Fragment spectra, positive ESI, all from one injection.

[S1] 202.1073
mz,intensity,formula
86.0966,9,
95.0492,12,C6H7O+
96.0525,8,
107.0855,16,C8H11+ loss of CH5NO4
111.0441,16,C6H7O2+ loss of C3H9NO2
111.0804,8,C7H11O+ loss of C2H5NO3
121.0649,15,
125.0598,100,
139.0754,22,C8H11O2+ loss of CH5NO2
144.1020,11,
149.0599,24,C9H9O2+ loss of 2 H2O + NH3
149.0960,16,
166.0946,11,
167.0704,56,C9H11O3+ loss of H2O + NH3
167.1068,40,
184.1069,12,
185.0809,66,C9H13O4+ loss of NH3
202.1068,9,C9H16NO4+ (precursor)
Interpretation: Ion C9H16NO4+, likely [M+NH4]+ of C9H12O4; structure open. Elutes at 1.6 min.

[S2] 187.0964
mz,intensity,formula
79.0545,11,C6H7+
81.0701,81,C6H9+
95.0492,18,C6H7O+ loss of C3H8O3
95.0856,29,C7H11+ loss of C2H4O4
97.0648,20,C6H9O+ loss of C3H6O3
99.0441,15,C5H7O2+ loss of C4H8O2
99.0805,48,C6H11O+ loss of C3H4O3
107.0856,9,C8H11+ loss of CH4O4
109.0648,58,C7H9O+ loss of C2H6O3
111.0440,11,C6H7O2+ loss of C3H8O2
123.0441,29,C7H7O2+ loss of C2H8O2
123.0804,39,
127.0754,54,
141.0547,23,C7H9O3+ loss of C2H6O
141.0910,100,C8H13O2+ loss of CH2O2
151.0755,27,C9H11O2+ loss of 2 H2O
163.9403,11,
169.0860,27,C9H13O3+ loss of H2O
Interpretation: Composition C9H15O4+; not identified further. Elutes at 1.5 min.

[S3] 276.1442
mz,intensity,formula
99.0442,20,C5H7O2+
125.0597,19,
128.1436,16,
135.0803,16,
138.0551,54,
153.0911,41,
163.0756,24,C10H11O2+
177.0912,40,C11H13O2+ loss of CH9NO4
181.0860,56,C10H13O3+ loss of C2H9NO3
195.0654,26,C10H11O4+ loss of C2H11NO2
195.1016,46,C11H15O3+ loss of CH7NO3
199.0963,18,C10H15O4+ loss of C2H7NO2
205.0861,52,C12H13O3+ loss of H9NO3
223.0625,19,
223.0967,94,C12H15O4+ loss of 2 H2O + NH3
241.0714,26,
241.1074,100,C12H17O5+ loss of H2O + NH3
259.1177,40,C12H19O6+ loss of NH3
Interpretation: Composition C12H22NO6+; not identified further. Elutes at 1.5 min.

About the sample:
Source given for the study: environmental samples
Instrument: Q Exactive
Study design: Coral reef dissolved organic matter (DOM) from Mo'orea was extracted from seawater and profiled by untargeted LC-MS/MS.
Method: Q Exactive LC-MS/MS, PPL extract
Setting: coral reef, Mo'orea
Material: seawater DOM (PPL extract)
Project: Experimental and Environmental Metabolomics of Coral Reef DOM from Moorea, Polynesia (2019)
